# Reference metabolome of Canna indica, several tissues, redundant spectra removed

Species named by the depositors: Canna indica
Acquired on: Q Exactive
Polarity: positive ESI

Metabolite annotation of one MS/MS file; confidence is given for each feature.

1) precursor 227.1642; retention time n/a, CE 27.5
227.1641	74	precursor
209.1535	27	C13H21O2+
191.1432	21	C13H19O+
181.0498	38
173.1326	21	C13H17+
171.1016	15	C9H15O3+
155.0703	30	C8H11O3+
153.0912	39	C9H13O2+
140.0470	20
139.1116	12	C9H15O+
133.1013	38	C10H13+
127.0756	21	C7H11O2+
125.0964	33	C8H13O+
121.1015	23	C9H13+
109.1015	13	C8H13+
109.0653	25	C7H9O+
107.0861	28	C8H11+
105.0703	13	C8H9+
99.0810	31	C6H11O+
99.0446	15	C5H7O2+
97.0654	24	C6H9O+
95.0862	17	C7H11+
95.0497	100	C6H7O+
93.0705	29	C7H9+
81.0706	21	C6H9+
73.0293	17	C3H5O2+
71.0499	23	C4H7O+
55.0551	14	C4H7+
Call: C13H23O3+; most likely C13H22O3 as [M+H]+. No structure assigned.

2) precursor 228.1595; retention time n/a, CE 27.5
228.1594	27	precursor
210.1489	100	C12H20NO2+
192.1382	6	C12H18NO+
184.1333	63	C10H18NO2+
182.1540	62	C11H20NO+
166.1228	17	C10H16NO+
149.0960	5	C10H13O+
147.1174	5	C11H15+
138.1279	10	C9H16N+
131.0854	5	C10H11+
121.1015	7	C9H13+
107.0859	6	C8H11+
105.0703	8	C8H9+
95.0860	14	C7H11+
93.0704	11	C7H9+
91.0548	10	C7H7+
81.0705	20	C6H9+
81.0340	5	C5H5O+
80.0501	7	C5H6N+
79.0550	12	C6H7+
72.0452	20	C3H6NO+
70.0659	29	C4H8N+
70.0296	5	C3H4NO+
69.0707	7	C5H9+
68.0502	6	C4H6N+
67.0550	13	C5H7+
56.0504	26	C3H6N+
55.0551	12	C4H7+
Call: Composition C12H22NO3+; not identified further.

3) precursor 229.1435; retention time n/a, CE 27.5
229.1433	41	precursor
187.1481	6
173.1327	18
173.1174	34	C9H17O3+
159.1171	23
155.1067	7	C9H15O2+
155.0106	14
145.1013	6	C11H13+
137.0959	4	C9H13O+
131.0858	11	C10H11+
119.0859	10	C9H11+
109.1016	99	C8H13+
105.0702	7	C8H9+
98.9847	12
95.0862	10	C7H11+
91.0551	8	C7H7+
83.0863	8	C6H11+
81.0706	16	C6H9+
71.0499	4	C4H7O+
69.0706	4	C5H9+
67.0551	100	C5H7+
59.0499	5	C3H7O+
57.0345	21	C3H5O+
55.0552	20	C4H7+
Call: C12H21O4+; most likely C12H20O4 as [M+H]+. No structure assigned.

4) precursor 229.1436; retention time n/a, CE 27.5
229.1433	47	precursor
173.1175	33	C9H17O3+
155.1067	8	C9H15O2+
137.0959	5	C9H13O+
119.0859	7	C9H11+
111.0808	4	C7H11O+
109.1016	96	C8H13+
95.0862	8	C7H11+
91.0549	5	C7H7+
83.0863	8	C6H11+
81.0706	14	C6H9+
67.0551	100	C5H7+
59.0500	4	C3H7O+
57.0344	19	C3H5O+
55.0551	9	C4H7+
Call: C12H21O4+; most likely C12H20O4 as [M+H]+. No structure assigned.

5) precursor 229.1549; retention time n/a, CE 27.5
229.1548	100	precursor
187.0094	1
170.0815	1	C8H12NO3+
142.0864	29	C7H12NO2+
124.0759	3	C7H10NO+
119.0193	3
114.0919	1	C6H12NO+
114.0552	3	C5H8NO2+
101.0088	2
96.0813	1	C6H10N+
70.0659	29	C4H8N+
60.0816	7	C3H10N+
58.0660	5	C3H8N+
Call: Composition C11H21N2O3+; not identified further. Class: Carboxylic acids and derivatives.
Candidates for C11H20N2O3 [M]+, with the chance of each: Tmap, CC(C(=O)N1CCCC1C(=O)[O-])[N+](C)(C)C, p=0.30; other, p=0.70

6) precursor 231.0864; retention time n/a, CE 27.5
231.0859	10	precursor
145.0861	17	C7H13O3+
127.0756	65	C7H11O2+
127.0393	21	C6H7O3+
117.0911	6	C6H13O2+
109.0652	57	C7H9O+
109.0289	12	C6H5O2+
105.0189	6	C3H5O4+
99.0810	9	C6H11O+
99.0446	16	C5H7O2+
97.0290	10	C5H5O2+
87.0083	56	C3H3O3+
85.0655	12	C5H9O+
85.0291	30	C4H5O2+
83.0862	16	C6H11+
83.0498	11	C5H7O+
81.0706	100	C6H9+
81.0342	27	C5H5O+
79.0550	27	C6H7+
72.0816	5
71.0863	5	C5H11+
71.0499	19	C4H7O+
69.0343	69	C4H5O+
68.9981	5	C3HO2+
57.0344	6	C3H5O+
55.0551	36	C4H7+
53.0395	10	C4H5+
Call: Composition C10H15O6+; not identified further.

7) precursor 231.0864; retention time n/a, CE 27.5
231.0862	9	precursor
145.0859	16	C7H13O3+
127.0755	66	C7H11O2+
117.0914	5	C6H13O2+
109.0652	54	C7H9O+
99.0809	9	C6H11O+
87.0083	43	C3H3O3+
85.0655	11	C5H9O+
83.0862	14	C6H11+
83.0498	11	C5H7O+
81.0706	100	C6H9+
79.0549	25	C6H7+
71.0500	8	C4H7O+
69.0342	10	C4H5O+
55.0551	37	C4H7+
Call: Composition C10H15O6+; not identified further.

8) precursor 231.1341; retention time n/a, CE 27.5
231.1342	46	precursor
213.1235	100	C10H17N2O3+
195.1133	23	C10H15N2O2+
170.1177	18	C9H16NO2+
152.1072	41	C9H14NO+
134.0965	10	C9H12N+
127.0756	21	C7H11O2+
127.0393	11	C6H7O3+
124.1124	23	C8H14N+
109.1017	12	C8H13+
109.0652	26	C7H9O+
107.0859	10	C8H11+
99.0446	8	C5H7O2+
97.0290	8	C5H5O2+
93.0705	9	C7H9+
87.0083	22	C3H3O3+
86.0971	9	C5H12N+
85.0402	8	C3H5N2O+
85.0291	15	C4H5O2+
83.0863	7	C6H11+
81.0706	46	C6H9+
81.0342	12	C5H5O+
79.0550	21	C6H7+
72.0816	13	C4H10N+
70.0660	9	C4H8N+
69.0343	31	C4H5O+
67.0551	10	C5H7+
55.0551	16	C4H7+
Call: Best ion formula, uncertain: C10H19N2O4+.

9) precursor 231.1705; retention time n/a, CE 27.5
231.1705	4	precursor
86.0972	5	C5H12N+
72.0816	100	C4H10N+
55.0552	10	C4H7+
Call: C11H23N2O3+; most likely C11H22N2O3 as [M+H]+. No structure assigned.
Candidates for C11H22N2O3 [M+H]+, with the chance of each: Valylleucine, CC(C)CC(NC(=O)C(N)C(C)C)C(=O)O, p=0.08; ValylIsoleucine, CCC(C)C(NC(=O)C(N)C(C)C)C(=O)O, p=0.05; other, p=0.87

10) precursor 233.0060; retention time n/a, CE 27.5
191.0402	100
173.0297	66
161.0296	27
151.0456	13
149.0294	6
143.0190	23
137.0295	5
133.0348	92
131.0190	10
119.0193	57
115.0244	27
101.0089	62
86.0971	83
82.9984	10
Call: No confident match or formula.

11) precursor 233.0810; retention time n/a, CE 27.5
233.0809	35	precursor
215.0705	5	C13H11O3+
191.0340	100	C10H7O4+
179.0341	7	C9H7O4+
177.0549	7	C10H9O3+
173.0961	4
133.0287	7	C8H5O2+
107.0496	7	C7H7O+
91.0549	6	C7H7+
79.0550	5	C6H7+
Call: Composition C13H13O4+; not identified further.

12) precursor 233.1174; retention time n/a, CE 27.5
233.1172	77	precursor
215.1068	56	C14H15O2+
197.0966	16	C14H13O+
191.0340	23
187.1120	65	C13H15O+
173.0964	100	C12H13O+
169.1015	15	C13H13+
159.1171	29	C12H15+
159.0807	18	C11H11O+
158.0731	17	C11H10O+•
145.1013	50	C11H13+
145.0650	15	C10H9O+
143.0858	11	C11H11+
133.1014	11	C10H13+
133.0651	11	C9H9O+
131.0858	25	C10H11+
129.0704	11	C10H9+
121.0651	50	C8H9O+
119.0861	16	C9H11+
117.0703	17	C9H9+
107.0497	16	C7H7O+
105.0704	48	C8H9+
95.0499	15	C6H7O+
93.0705	29	C7H9+
91.0550	25	C7H7+
81.0707	11	C6H9+
79.0551	21	C6H7+
67.0551	11	C5H7+
Call: C14H17O3+; most likely C14H16O3 as [M+H]+. No structure assigned.

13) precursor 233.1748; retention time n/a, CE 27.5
215.1642	10	C12H23O3+
197.1541	5	C12H21O2+
179.1431	17	C12H19O+
173.0961	6
161.1326	17	C12H17+
145.1009	5	C11H13+
137.1326	100	C10H17+
135.1170	13	C10H15+
133.1014	6	C10H13+
119.0859	9	C9H11+
109.1018	5	C8H13+
105.0703	9	C8H9+
95.0861	53	C7H11+
93.0705	7	C7H9+
91.0548	6	C7H7+
83.0861	5	C6H11+
81.0706	74	C6H9+
79.0550	7	C6H7+
71.0499	6	C4H7O+
69.0707	11	C5H9+
67.0551	36	C5H7+
55.0551	14	C4H7+
Call: C12H25O4+; most likely C12H24O4 as [M+H]+. No structure assigned.
Candidates for C12H24O4 [M+H]+, with the chance of each: 3,11-Dihydroxydodecanoic acid, CC(O)CCCCCCCC(O)CC(=O)O, p=0.04; 3,12-dihydroxylauric acid, O=C(O)CC(O)CCCCCCCCCO, p=0.03; 3,9-dihydroxydodecanoic acid, CCCC(O)CCCCCC(O)CC(=O)O, p=0.03; other, p=0.90

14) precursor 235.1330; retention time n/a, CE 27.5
235.1330	31	precursor
217.1225	49	C14H17O2+
199.1119	24	C14H15O+
189.1276	20	C13H17O+
175.1120	23	C12H15O+
171.1169	15	C13H15+
157.1014	13	C12H13+
147.1169	13	C11H15+
143.0857	9	C11H11+
142.0779	5
133.1015	5	C10H13+
129.0702	5	C10H9+
127.0756	10
121.0651	100	C8H9O+
119.0859	13	C9H11+
109.0652	27	C7H9O+
107.0860	10	C8H11+
107.0496	8	C7H7O+
105.0703	20	C8H9+
97.0654	12	C6H9O+
95.0861	7	C7H11+
95.0498	9	C6H7O+
93.0705	40	C7H9+
91.0549	18	C7H7+
83.0499	5	C5H7O+
81.0706	34	C6H9+
79.0550	20	C6H7+
67.0551	7	C5H7+
Call: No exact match. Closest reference: Rupestonic acid, C=C(C(=O)O)C1CCC(C)C2CC(=O)C(C)=C2C1 ([M+H]+ 249.1485), shifted by -14.0157 (-CH2). Ion C14H19O3+, neutral C14H18O3. Most simply one CH2 fewer (demethylated form or lower homolog), position undetermined. The formula is firmer than the structure.

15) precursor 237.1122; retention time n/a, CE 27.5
237.1117	23	precursor
219.1013	14
193.1226	16
191.1068	100	C12H15O2+
175.1119	64	C12H15O+
173.0963	20	C12H13O+
163.1118	25	C11H15O+
163.0755	14	C10H11O2+
160.0887	16
151.0754	12	C9H11O2+
149.0961	28	C10H13O+
147.1171	14	C11H15+
145.1013	30	C11H13+
137.0597	18
135.0806	67	C9H11O+
123.0806	15	C8H11O+
121.1015	13	C9H13+
121.0651	16	C8H9O+
119.0859	22	C9H11+
109.0651	12	C7H9O+
107.0860	23	C8H11+
105.0704	41	C8H9+
95.0861	20	C7H11+
93.0705	17	C7H9+
91.0548	16	C7H7+
79.0549	12	C6H7+
69.0343	27	C4H5O+
67.0551	11	C5H7+
Call: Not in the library, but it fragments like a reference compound (CC(C(=O)O)=C1CCC2(C)CCC(=O)C(C)C2C1=O) offset by -28.0313 = -C2H4. Ion C13H17O4+, neutral C13H16O4. The scaffold is a hypothesis.

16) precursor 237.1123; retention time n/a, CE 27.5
237.1118	14	precursor
219.1021	9	C13H15O3+
193.1226	11
191.1067	100	C12H15O2+
175.1118	27	C12H15O+
173.0962	14	C12H13O+
163.1118	20	C11H15O+
163.0755	14	C10H11O2+
160.0884	6
151.0754	9	C9H11O2+
149.0962	13	C10H13O+
145.1013	13	C11H13+
137.0598	15
135.0806	54	C9H11O+
123.0807	8	C8H11O+
121.1014	9	C9H13+
121.0651	11	C8H9O+
119.0859	11	C9H11+
109.0653	7	C7H9O+
107.0860	15	C8H11+
105.0704	16	C8H9+
95.0861	10	C7H11+
93.0705	8	C7H9+
91.0548	9	C7H7+
79.0551	6	C6H7+
69.0706	6	C5H9+
69.0343	16	C4H5O+
67.0550	7	C5H7+
Call: Level 3: related to the [M+H]+ ion of a known compound, CC(C(=O)O)=C1CCC2(C)CCC(=O)C(C)C2C1=O, with -C2H4 (-28.0313 Da). So [M+H]+ of C13H16O4. The formula is firmer than the structure.

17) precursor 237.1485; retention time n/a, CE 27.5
237.1484	100	precursor
219.1381	2	C14H19O2+
193.0499	2
177.1279	1	C12H17O+
159.1170	1	C12H15+
149.0233	4
135.0805	1	C9H11O+
131.0853	2	C10H11+
121.1014	1	C9H13+
121.0649	3	C8H9O+
109.1016	1	C8H13+
109.0652	17	C7H9O+
108.0572	6	C7H8O+•
107.0859	2	C8H11+
107.0496	2	C7H7O+
105.0702	2	C8H9+
95.0861	4	C7H11+
95.0497	8	C6H7O+
93.0705	3	C7H9+
91.0549	3	C7H7+
83.0862	2	C6H11+
83.0497	1	C5H7O+
81.0705	8	C6H9+
79.0549	4	C6H7+
71.0497	1	C4H7O+
69.0707	2	C5H9+
67.0551	3	C5H7+
55.0552	2	C4H7+
Call: Composition C14H21O3+; not identified further.

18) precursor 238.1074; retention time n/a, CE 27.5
238.1084	11	precursor
192.1019	100	C11H14NO2+
192.0664	5	C10H10NO3+
178.0862	5	C10H12NO2+
135.0806	6	C9H11O+
132.0810	89	C9H10N+
130.0652	6	C9H8N+
119.0731	5
117.0578	5
105.0703	17	C8H9+
Call: C12H16NO4+; most likely C12H15NO4 as [M+H]+. No structure assigned. Class: Carboxylic acids and derivatives.
Candidates for C12H15NO4 [M+H]+, with the chance of each: 2-(2-carboxyethylamino)-3-phenylpropanoic acid, O=C(O)CCNC(Cc1ccccc1)C(=O)O (in silico), p=0.20; 2-(2-phenylethylamino)butanedioic acid, O=C(O)CC(NCCc1ccccc1)C(=O)O, p=0.03; other, p=0.77

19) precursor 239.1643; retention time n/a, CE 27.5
221.1535	100	C14H21O2+
179.1430	57	C12H19O+
161.1328	28	C12H17+
145.1013	22	C11H13+
143.0853	21	C11H11+
133.0649	24
119.0858	44	C9H11+
111.0441	21	C6H7O2+
109.1014	26	C8H13+
107.0859	28	C8H11+
107.0499	48	C7H7O+
105.0702	46	C8H9+
105.0338	26	C7H5O+
99.0446	62	C5H7O2+
97.0655	50	C6H9O+
95.0860	69	C7H11+
95.0498	69	C6H7O+
93.0704	69	C7H9+
91.0549	60	C7H7+
89.0603	43
83.0497	22	C5H7O+
81.0706	70	C6H9+
79.0548	43	C6H7+
71.0501	38	C4H7O+
70.1038	31
69.0706	30	C5H9+
67.0551	62	C5H7+
55.0550	32	C4H7+
Call: Composition C14H23O3+; not identified further.

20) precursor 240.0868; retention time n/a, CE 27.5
240.0867	100	precursor
222.0762	19	C11H12NO4+
212.0918	2	C10H14NO4+
194.0815	11	C10H12NO3+
166.0865	4	C9H12NO2+
162.0554	3	C9H8NO2+
154.0500	28	C7H8NO3+
152.0708	4	C8H10NO2+
138.0554	2	C7H8NO2+
135.0679	3
134.0605	2	C8H8NO+
126.0552	15	C6H8NO2+
111.0317	3
108.0448	4	C6H6NO+
87.0447	34	C4H7O2+
80.0502	2	C5H6N+
69.0343	15	C4H5O+
Call: C11H14NO5+; most likely C11H13NO5 as [M+H]+. No structure assigned.

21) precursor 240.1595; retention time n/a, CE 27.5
240.1598	5	precursor
222.1489	100	C13H20NO2+
204.1384	7	C13H18NO+
194.1542	8	C12H20NO+
153.0785	8
150.1279	5	C10H16N+
140.0706	8	C7H10NO2+
125.0838	4
124.0760	55	C7H10NO+
122.0604	8	C7H8NO+
108.0813	4	C7H10N+
106.0656	4	C7H8N+
98.0970	7	C6H12N+
96.0813	19	C6H10N+
71.0499	15	C4H7O+
70.0660	13	C4H8N+
69.0707	11	C5H9+
55.0188	6	C3H3O+
Call: C13H22NO3+; most likely C13H21NO3 as [M+H]+. No structure assigned.

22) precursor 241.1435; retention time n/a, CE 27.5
227.1279	100	C12H19O4+
181.1225	10	C11H17O2+
163.1119	47	C11H15O+
145.1013	19	C11H13+
135.1170	33	C10H15+
121.1014	8	C9H13+
119.0859	5	C9H11+
117.0700	6	C9H9+
107.0860	17	C8H11+
107.0498	8	C7H7O+
105.0702	5	C8H9+
95.0861	23	C7H11+
93.0705	22	C7H9+
83.0863	5	C6H11+
81.0706	13	C6H9+
79.0550	16	C6H7+
69.0707	5	C5H9+
67.0551	10	C5H7+
55.0551	8	C4H7+
55.0188	4	C3H3O+
Call: C13H21O4+; most likely C13H20O4 as [M+H]+. No structure assigned.
